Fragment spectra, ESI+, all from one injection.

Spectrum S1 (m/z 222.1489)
81.0339|1 <C5H5O+ loss of C8H15NO>, 91.0545|1 <C7H7+ loss of C6H13NO2>, 95.0492|1 <C6H7O+ loss of C7H13NO>, 98.0601|3 <C5H8NO+ loss of C8H12O>, 107.0855|12 <C8H11+ loss of C5H9NO2>, 111.0441|2 <C6H7O2+ loss of C7H13N>, 113.0597|1 <C6H9O2+ loss of C7H11N>, 116.0706|13 <C5H10NO2+ loss of C8H10>, 127.0757|1 <C7H11O2+ loss of C6H9N>, 141.0547|1, 173.0806|1, 176.0699|1, 176.1062|2 <C11H14NO+ loss of C2H6O>, 178.1212|1, 187.0971|1, 194.0815|1, 194.1168|2 <C11H16NO2+ loss of C2H4>, 204.0651|1, 204.0849|1, 204.1009|4, 204.1370|1, 222.1489|100 <C13H20NO2+ precursor>
Interpretation: Ion formula C13H20NO2+; adduct and structure open. (p = 0.91). It comes off at 124 s.

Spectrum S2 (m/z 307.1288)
109.0648|2 <C7H9O+ loss of C8H10N2O4>, 110.0601|3 <C6H8NO+ loss of C9H11NO4>, 124.0759|2 <C7H10NO+ loss of C8H9NO4>, 136.0758|2 <C8H10NO+ loss of C7H9NO4>, 142.0499|3 <C6H8NO3+ loss of C9H11NO2>, 168.0658|2 <C8H10NO3+ loss of C7H9NO2>, 229.0979|2 <C13H13N2O2+ loss of C2H6O3>, 243.1119|2, 244.0967|2 <C14H14NO3+ loss of CH5NO2>, 245.1298|6, 247.1067|2, 261.0876|2 <C13H13N2O4+ loss of C2H6O>, 261.1235|9 <C14H17N2O3+ loss of CH2O2>, 262.1039|3, 263.1397|4 <C14H19N2O3+ loss of CO2>, 271.0712|2, 271.1068|4, 289.0823|6, 289.1184|25 <C15H17N2O4+ loss of H2O>, 289.1540|6, 290.1017|4 <C15H16NO5+ loss of NH3>, 307.1298|100 <C15H19N2O5+ precursor>
Interpretation: Ion formula C15H19N2O5+; adduct and structure open. (p = 0.99). It comes off at 124 s.

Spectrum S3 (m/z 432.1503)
243.1009|24 <C15H15O3+ loss of C3H11NO8>, 259.0971|24 <C15H15O4+ loss of C3H11NO7>, 271.0969|26 <C16H15O4+ loss of C2H11NO7>, 287.0913|45 <C16H15O5+ loss of C2H11NO6>, 289.1076|22 <C16H17O5+ loss of C2H9NO6>, 291.0865|25 <C15H15O6+ loss of C3H11NO5>, 305.1025|32 <C16H17O6+ loss of C2H9NO5>, 315.0865|42 <C17H15O6+ loss of CH11NO5>, 315.1229|25, 333.0971|78 <C17H17O7+ loss of CH9NO4>, 333.1339|26, 351.0705|37 <C16H15O9+ loss of C2H11NO2>, 351.1080|72 <C17H19O8+ loss of CH7NO3>, 361.0919|54 <C18H17O8+ loss of H9NO3>, 361.1294|29, 369.1208|30, 379.0595|27, 379.1019|100 <C18H19O9+ loss of 2 H2O + NH3>, 379.1469|33 <C15H25NO10+•>, 397.0739|23, 397.1139|99 <C18H21O10+ loss of H2O + NH3>, 415.1285|25
Interpretation: Ion formula C18H26NO11+; adduct and structure open. (p = 0.99). It comes off at 125 s.

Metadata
Source given for the study: environmental samples
Acquired on: Q Exactive
Study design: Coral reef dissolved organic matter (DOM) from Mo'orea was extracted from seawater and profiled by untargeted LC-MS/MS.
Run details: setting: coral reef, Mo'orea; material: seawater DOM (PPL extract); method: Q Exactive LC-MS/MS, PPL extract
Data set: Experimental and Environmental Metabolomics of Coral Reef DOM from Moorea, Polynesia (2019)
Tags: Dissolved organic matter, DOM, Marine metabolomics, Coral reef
